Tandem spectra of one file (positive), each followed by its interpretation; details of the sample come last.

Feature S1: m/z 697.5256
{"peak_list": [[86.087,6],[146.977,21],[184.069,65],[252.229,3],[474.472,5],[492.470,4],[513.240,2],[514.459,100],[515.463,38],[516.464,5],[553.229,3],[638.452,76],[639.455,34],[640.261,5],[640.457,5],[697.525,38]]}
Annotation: Ion C37H75N2NaO6P+, likely [M+Na]+ of C37H75N2O6P; structure open. RT = 7.0 min.
Peak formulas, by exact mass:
- 514.459 = C32H61NNaO2+
- 638.452 = C34H66NNaO6P+ loss of C3H9N
- 697.525 = C37H75N2NaO6P+ (precursor)

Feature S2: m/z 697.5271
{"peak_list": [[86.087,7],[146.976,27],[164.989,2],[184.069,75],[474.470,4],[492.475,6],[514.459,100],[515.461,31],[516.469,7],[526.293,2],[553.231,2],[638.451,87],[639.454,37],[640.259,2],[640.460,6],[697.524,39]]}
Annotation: Ion C37H75N2NaO6P+, likely [M+Na]+ of C37H75N2O6P; structure open. RT = 7.1 min.
Peak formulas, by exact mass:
- 492.475 = C30H63NNaO2+
- 514.459 = C32H61NNaO2+
- 638.451 = C34H66NNaO6P+ loss of C3H9N
- 697.524 = C37H75N2NaO6P+ (precursor)

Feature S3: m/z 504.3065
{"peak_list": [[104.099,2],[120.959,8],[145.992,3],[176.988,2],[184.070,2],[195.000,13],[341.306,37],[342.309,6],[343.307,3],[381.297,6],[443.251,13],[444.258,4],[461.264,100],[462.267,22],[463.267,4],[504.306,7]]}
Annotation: Level 3: C23H48NO7P | [M+Na]+ | LPE 18:0 or isomer. RT = 7.1 min.
Peak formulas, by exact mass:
- 341.306 = C21H41O3+
- 381.297 = C21H42NaO4+
- 443.251 = C21H41NaO6P+ loss of C2H7NO
- 461.264 = C21H43NaO7P+ loss of C2H5N
- 504.306 = C23H48NNaO7P+ (precursor)

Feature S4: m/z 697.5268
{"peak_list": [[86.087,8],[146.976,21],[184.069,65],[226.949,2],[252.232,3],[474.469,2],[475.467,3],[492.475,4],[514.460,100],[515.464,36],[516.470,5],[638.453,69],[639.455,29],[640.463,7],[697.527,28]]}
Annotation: Ion C37H75N2NaO6P+, likely [M+Na]+ of C37H75N2O6P; structure open. RT = 7.6 min.
Peak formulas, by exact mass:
- 492.475 = C30H63NNaO2+
- 514.460 = C32H61NNaO2+
- 638.453 = C34H66NNaO6P+ loss of C3H9N
- 697.527 = C37H75N2NaO6P+ (precursor)

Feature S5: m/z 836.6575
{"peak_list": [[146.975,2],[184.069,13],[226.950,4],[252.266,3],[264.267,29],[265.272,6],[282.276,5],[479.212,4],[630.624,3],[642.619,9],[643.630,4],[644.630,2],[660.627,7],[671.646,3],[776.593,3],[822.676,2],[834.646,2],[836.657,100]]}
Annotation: Lipid HexCer 41:1;O3 (C47H91NO9, [M+Na]+); chains and positions are not fixed. This ion alone may not settle the call. RT = 9.3 min.
Peak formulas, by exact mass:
- 264.267 = C16H35NNa+
- 642.619 = C43H80NO2+
- 644.630 = C41H83NNaO2+
- 660.627 = C41H83NNaO3+
- 836.657 = C47H91NNaO9+ (precursor)

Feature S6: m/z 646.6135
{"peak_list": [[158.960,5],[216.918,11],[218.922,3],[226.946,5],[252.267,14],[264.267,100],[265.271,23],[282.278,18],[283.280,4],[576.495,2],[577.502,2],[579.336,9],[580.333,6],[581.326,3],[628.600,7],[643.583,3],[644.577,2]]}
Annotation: [M+H]+ of Cer 18:1;O2/24:2, C42H79NO3 (rule-based lipid annotation). Double-bond positions are not determined. RT = 10.4 min.
Peak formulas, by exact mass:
- 282.278 = C18H36NO+
- 628.600 = C42H78NO2+ loss of H2O

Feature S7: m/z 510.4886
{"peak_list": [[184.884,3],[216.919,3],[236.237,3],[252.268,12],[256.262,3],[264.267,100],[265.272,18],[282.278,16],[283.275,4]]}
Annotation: ceramide; Cer 18:1;O2/14:0; C32H63NO3; [M+H]+. Double-bond positions are not determined. RT = 10.4 min.
Peak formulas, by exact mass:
- 252.268 = C17H34N+

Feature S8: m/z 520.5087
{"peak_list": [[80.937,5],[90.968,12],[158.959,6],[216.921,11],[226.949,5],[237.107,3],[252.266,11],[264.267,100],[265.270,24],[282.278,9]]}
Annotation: Head-group and chain ions give ceramide: Cer 18:1;O2/16:0, C34H67NO3, [M+H-H2O]+. RT = 11.0 min.
Peak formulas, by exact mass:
- 282.278 = C18H36NO+

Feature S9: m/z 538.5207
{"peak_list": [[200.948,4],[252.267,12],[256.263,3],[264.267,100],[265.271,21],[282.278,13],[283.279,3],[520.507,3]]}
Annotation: Level 3: Cer 18:1;O2/16:0 | C34H67NO3 | [M+H]+. Double-bond positions are not determined. RT = 11.0 min.
Peak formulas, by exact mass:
- 282.278 = C18H36NO+

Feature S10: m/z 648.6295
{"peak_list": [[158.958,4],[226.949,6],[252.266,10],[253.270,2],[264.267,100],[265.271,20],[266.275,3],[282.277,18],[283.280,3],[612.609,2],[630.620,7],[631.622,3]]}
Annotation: Head-group and chain ions give ceramide: Cer 18:1;O2/24:1, C42H81NO3, [M+H]+. RT = 12.0 min.
Peak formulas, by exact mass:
- 630.620 = C42H80NO2+ loss of H2O

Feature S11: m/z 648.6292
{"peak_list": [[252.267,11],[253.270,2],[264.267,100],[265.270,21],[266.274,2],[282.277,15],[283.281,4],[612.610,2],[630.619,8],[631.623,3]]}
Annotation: [M+H]+ of Cer 18:1;O2/24:1, C42H81NO3 (rule-based lipid annotation). RT = 12.0 min.
Peak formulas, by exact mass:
- 630.619 = C42H80NO2+ loss of H2O

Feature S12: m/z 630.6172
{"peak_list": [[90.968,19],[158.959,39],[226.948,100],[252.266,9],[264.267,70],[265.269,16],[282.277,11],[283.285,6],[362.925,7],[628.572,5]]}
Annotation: Fragments are those of a ceramide. Mass fits Cer 18:1;O2/24:1, C42H81NO3, as [M+H-H2O]+. RT = 12.1 min

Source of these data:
Source: Kyphosus vaigiensis
MS platform: maXis
Preparation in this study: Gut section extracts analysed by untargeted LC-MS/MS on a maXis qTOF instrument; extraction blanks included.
Setting: farmed
Treatment: Gracilaria diet
Material: pyloric caeca
Project: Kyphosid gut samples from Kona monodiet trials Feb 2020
Tags: fish, seaweed, digestion, metabolomics
